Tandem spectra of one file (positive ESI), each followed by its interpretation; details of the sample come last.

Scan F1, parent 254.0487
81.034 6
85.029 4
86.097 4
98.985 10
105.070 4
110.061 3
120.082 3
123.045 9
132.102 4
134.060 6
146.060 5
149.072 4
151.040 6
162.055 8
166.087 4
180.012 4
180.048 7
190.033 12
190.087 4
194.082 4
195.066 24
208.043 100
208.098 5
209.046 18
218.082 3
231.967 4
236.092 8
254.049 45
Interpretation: Ion C11H12NO4S+, likely [M+H]+ of C11H11NO4S; structure open. Observed at 132 s.
Annotated peaks: m/z 254.049 precursor | m/z 208.043 C10H10NO2S+ (CH2O2 lost) | m/z 195.066 C10H11O4+ (CHNS lost) | m/z 190.087 C11H12NO2+ (O2S lost) | m/z 190.033 C10H8NOS+ (CH2O2 + H2O lost) | m/z 180.048 C9H10NOS+ (C2H2O3 lost) | m/z 180.012 C8H6NO2S+ (C3H6O2 lost) | m/z 162.055 C9H8NO2+ (C2H4O2S lost) | m/z 151.040 C8H7O3+ | m/z 146.060 C9H8NO+ | m/z 134.060 C8H8NO+ | m/z 123.045 C7H7O2+ | m/z 105.070 C8H9+ | m/z 85.029 C4H5O2+ | m/z 81.034 C5H5O+

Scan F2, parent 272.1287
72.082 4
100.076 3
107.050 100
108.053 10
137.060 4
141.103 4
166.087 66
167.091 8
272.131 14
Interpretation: Ion C16H18NO3+, likely [M+H]+ of C16H17NO3; structure open. Observed at 132 s.
Annotated peaks: m/z 272.131 precursor | m/z 166.087 C9H12NO2+ | m/z 137.060 C8H9O2+ | m/z 107.050 C7H7O+ | m/z 72.082 C4H10N+
Chance of each structure for C16H17NO3 [M+H]+: Oc1ccc(CN2CCc3cc(O)c(O)cc3C2)cc1 (in silico) (9%) | 2-[(4-hydroxyphenyl)methylamino]-3-phenylpropanoic acid, O=C(O)C(Cc1ccccc1)NCc1ccc(O)cc1 (4%) | none of these (87%)

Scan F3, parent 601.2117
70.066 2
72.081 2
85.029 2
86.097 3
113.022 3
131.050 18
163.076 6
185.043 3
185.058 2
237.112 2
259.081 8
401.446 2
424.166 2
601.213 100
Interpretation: Best formula C33H25FN8O3 as [M+H]+; not identified further. Observed at 134 s.
Annotated peaks: m/z 601.213 precursor | m/z 259.081 C18H10FN+• | m/z 185.058 C8H5N6+ | m/z 131.050 C9H7O+ | m/z 86.097 C5H12N+ | m/z 85.029 C4H5O2+ | m/z 72.081 C4H10N+ | m/z 70.066 C4H8N+

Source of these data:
Organism: Cyrtopodium glutiniferum
MS platform: Q Exactive Plus
Preparation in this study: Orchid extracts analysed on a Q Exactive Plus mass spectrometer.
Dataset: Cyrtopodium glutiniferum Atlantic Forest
